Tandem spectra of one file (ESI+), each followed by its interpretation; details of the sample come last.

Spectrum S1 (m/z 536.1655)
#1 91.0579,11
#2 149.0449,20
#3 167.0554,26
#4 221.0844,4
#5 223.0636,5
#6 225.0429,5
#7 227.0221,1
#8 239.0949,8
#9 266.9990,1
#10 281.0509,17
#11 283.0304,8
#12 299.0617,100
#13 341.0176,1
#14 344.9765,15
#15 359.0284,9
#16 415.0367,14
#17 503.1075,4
Not annotated. Eluted at 11.9 min.

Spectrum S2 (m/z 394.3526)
#1 85.1017,12 C6H13+
#2 89.0603,100
#3 97.1017,4 C7H13+
#4 112.8560,3
#5 133.0864,42
#6 151.0966,8 C6H15O4+
#7 177.1131,5
#8 195.1230,37 C8H19O5+
#9 377.3262,29
#10 394.3487,7
Ion C21H48NO5+, likely [M+NH4]+ of C21H44O5; structure open. Likely class: Organooxygen compounds. (p = 0.95). Eluted at 11.9 min.
Chance of each structure for C21H44O5 [M+NH4]+: 2-[2-[2-(2-tridecoxyethoxy)ethoxy]ethoxy]ethanol, CCCCCCCCCCCCCOCCOCCOCCOCCO: 0.13; 2-[2-[2-(2-tridecan-7-yloxyethoxy)ethoxy]ethoxy]ethanol, CCCCCCC(CCCCCC)OCCOCCOCCOCCO: 0.06; CCCCCCCCCCCC(C)OCCOCCOCCOCCO (in silico): 0.04; something else: 0.77

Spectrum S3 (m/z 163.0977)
#1 79.0299,1
#2 81.0454,28 C4H5N2+ (C4H6N2 lost)
#3 82.0532,33
#4 83.0612,1
#5 95.0609,12 C5H7N2+ (C3H4N2 lost)
#6 97.0766,16 C5H9N2+ (C3H2N2 lost)
#7 98.0720,2
#8 105.0452,2
#9 107.0607,2
#10 110.0718,1
#11 120.0555,2
#12 121.0763,5 C7H9N2+ (CH2N2 lost)
#13 122.0716,92 C6H8N3+ (C2H3N lost)
#14 123.0794,32 C6H9N3+•
#15 136.0871,45 C7H10N3+ (HCN lost)
#16 140.0821,11
#17 146.0714,3
#18 163.0978,100 C8H11N4+ (precursor)
Ion formula C8H11N4+; adduct and structure open. (p = 1.00). Eluted at 11.9 min.

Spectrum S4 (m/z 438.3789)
#1 83.0863,4 C6H11+
#2 85.1018,14 C6H13+
#3 89.0603,100
#4 97.1019,5 C7H13+
#5 111.1167,4
#6 133.0860,51
#7 177.1122,10
#8 239.1494,19 C10H23O6+
#9 271.2632,5
#10 343.7890,3
#11 421.3525,18
Ion C23H52NO6+, likely [M+NH4]+ of C23H48O6; structure open. Likely class: Organooxygen compounds. (p = 0.98). Eluted at 12.0 min.
Chance of each structure for C23H48O6 [M+NH4]+: 2-[2-[2-[2-(2-tridecoxyethoxy)ethoxy]ethoxy]ethoxy]ethanol, CCCCCCCCCCCCCOCCOCCOCCOCCOCCO: 0.30; something else: 0.70

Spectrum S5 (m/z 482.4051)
#1 85.1017,14 C6H13+
#2 87.0447,3
#3 89.0603,100
#4 92.0176,3
#5 95.0861,4
#6 97.1016,4
#7 107.0708,4
#8 109.1020,3
#9 111.1178,4
#10 133.0862,46
#11 152.0705,6 C8H10NO2+
#12 161.0969,4 C11H13O+
#13 177.1129,15
#14 271.2635,4
#15 283.1765,10 C12H27O7+
#16 465.3786,12
Ion C25H56NO7+, likely [M+NH4]+ of C25H52O7; structure open. Likely class: Organooxygen compounds. (p = 0.97). Eluted at 12.0 min.
Chance of each structure for C25H52O7 [M+NH4]+: CCCCCCCCCCCCCOCCOCCOCCOCCOCCOCCO: 0.30; CC(C)CCCCCCCCCCOCCOCCOCCOCCOCCOCCO: 0.09; something else: 0.61

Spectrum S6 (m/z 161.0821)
#1 79.0297,14 C4H3N2+ (C4H6N2 lost)
#2 80.0503,1
#3 93.0453,21 C5H5N2+ (C3H4N2 lost)
#4 95.0610,3
#5 96.0450,3
#6 105.0449,1
#7 107.0610,4 C6H7N2+ (C2H2N2 lost)
#8 108.0561,2
#9 111.0555,2
#10 119.0608,4 C7H7N2+ (CH2N2 lost)
#11 120.0560,74 C6H6N3+ (C2H3N lost)
#12 121.0639,86 C6H7N3+•
#13 122.0714,1
#14 134.0716,15 C7H8N3+ (HCN lost)
#15 138.0662,16
#16 139.0701,1
#17 144.0561,2
#18 161.0824,100 C8H9N4+ (precursor)
Ion formula C8H9N4+; adduct and structure open. (p = 1.00). Eluted at 12.0 min.

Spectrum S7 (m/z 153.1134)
#1 83.0608,5 C4H7N2+ (C3H6N2 lost)
#2 85.0767,17 C4H9N2+ (C3H4N2 lost)
#3 94.0657,2
#4 95.0609,30 C5H7N2+ (C2H6N2 lost)
#5 96.0558,2
#6 97.0765,5 C5H9N2+ (C2H4N2 lost)
#7 109.0766,8 C6H9N2+ (CH4N2 lost)
#8 110.0717,30 C5H8N3+ (C2H5N lost)
#9 111.0679,5 C4H7N4+ (C3H6 lost)
#10 111.0798,18
#11 111.0920,28 C6H11N2+ (CH2N2 lost)
#12 112.0873,100 C5H10N3+ (C2H3N lost)
#13 113.0950,2
#14 122.0713,2
#15 125.0823,2
#16 126.1029,4 C6H12N3+ (HCN lost)
#17 136.0870,47 C7H10N3+ (NH3 lost)
#18 153.1134,76 C7H13N4+ (precursor)
Ion formula C7H13N4+; adduct and structure open. (p = 1.00). Eluted at 12.0 min.

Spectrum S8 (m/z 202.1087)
#1 79.0297,11 C4H3N2+
#2 93.0453,10 C5H5N2+
#3 95.0610,3
#4 107.0606,2
#5 119.0609,2
#6 120.0559,22 C6H6N3+ (C4H6N2 lost)
#7 121.0637,5
#8 122.0717,2
#9 134.0715,7 C7H8N3+ (C3H4N2 lost)
#10 136.0870,3
#11 138.0665,2
#12 142.1591,3
#13 150.0663,2
#14 161.0822,100 C8H9N4+ (C2H3N lost)
#15 162.0907,6
#16 175.0980,5 C9H11N4+ (HCN lost)
#17 179.0928,18
#18 202.1089,40 C10H12N5+ (precursor)
Ion formula C10H12N5+; adduct and structure open. (p = 0.99). Eluted at 12.1 min.

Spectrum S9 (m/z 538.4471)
#1 85.1017,3
#2 87.0447,46 C4H7O2+
#3 89.0603,8
#4 107.0496,17 C7H7O+
#5 107.0707,1
#6 147.0796,1
#7 149.0598,11 C9H9O2+
#8 163.1118,84 C11H15O+
#9 193.0861,100 C11H13O3+
#10 205.1226,5 C13H17O2+
#11 219.1744,50 C15H23O+
#12 243.2318,4 C15H31O2+
#13 249.1485,70 C15H21O3+
#14 255.1226,10 C13H19O5+
#15 261.2431,1
#16 305.2115,4
#17 409.2950,26 C24H41O5+
#18 465.3575,3
Ion C32H60NO5+, likely [M+NH4]+ of C32H56O5; structure open. Likely class: Fatty Acyls. (p = 0.99). Eluted at 12.2 min.
Chance of each structure for C32H56O5 [M+NH4]+: CCCCCCCCCCCOCCOCCOC(=O)CCc1cc(C(C)(C)C)c(O)c(C(C)(C)C)c1 (in silico): 0.17; something else: 0.83

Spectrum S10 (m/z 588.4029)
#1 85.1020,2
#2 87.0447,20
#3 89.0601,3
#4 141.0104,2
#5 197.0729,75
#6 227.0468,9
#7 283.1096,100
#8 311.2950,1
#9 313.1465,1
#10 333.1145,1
No annotation. Eluted at 12.3 min.

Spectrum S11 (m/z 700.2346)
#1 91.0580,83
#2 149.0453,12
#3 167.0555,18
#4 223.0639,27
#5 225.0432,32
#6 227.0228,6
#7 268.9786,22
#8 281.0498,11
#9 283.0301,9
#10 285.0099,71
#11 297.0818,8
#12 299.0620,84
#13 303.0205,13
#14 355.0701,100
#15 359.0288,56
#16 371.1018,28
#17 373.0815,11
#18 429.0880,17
Unassigned. Eluted at 12.4 min.

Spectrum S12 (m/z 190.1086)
#1 80.0501,17 C5H6N+
#2 81.0454,6 C4H5N2+
#3 85.0403,8
#4 106.9051,6
#5 107.0608,8 C6H7N2+ (C3H5N3 lost)
#6 108.0561,17 C5H6N3+ (C4H6N2 lost)
#7 108.0639,8
#8 110.0717,8 C5H8N3+ (C4H4N2 lost)
#9 122.0717,10 C6H8N3+ (C3H4N2 lost)
#10 124.0872,16 C6H10N3+ (C3H2N2 lost)
#11 148.0867,15 C8H10N3+ (CH2N2 lost)
#12 148.9963,9
#13 149.0820,100 C7H9N4+ (C2H3N lost)
#14 150.0899,12 C7H10N4+•
#15 163.0981,9 C8H11N4+ (HCN lost)
#16 167.0065,7
#17 173.0819,12 C9H9N4+ (NH3 lost)
#18 190.1099,53 C9H12N5+ (precursor)
Ion formula C9H12N5+; adduct and structure open. (p = 0.99). Eluted at 12.4 min.

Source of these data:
Source given for the study: environmental samples
Mass spectrometer: Q Exactive
Preparation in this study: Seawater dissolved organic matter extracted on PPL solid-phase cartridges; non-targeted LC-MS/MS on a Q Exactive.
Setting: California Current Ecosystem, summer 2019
Extract: PPL solid-phase extraction
Material: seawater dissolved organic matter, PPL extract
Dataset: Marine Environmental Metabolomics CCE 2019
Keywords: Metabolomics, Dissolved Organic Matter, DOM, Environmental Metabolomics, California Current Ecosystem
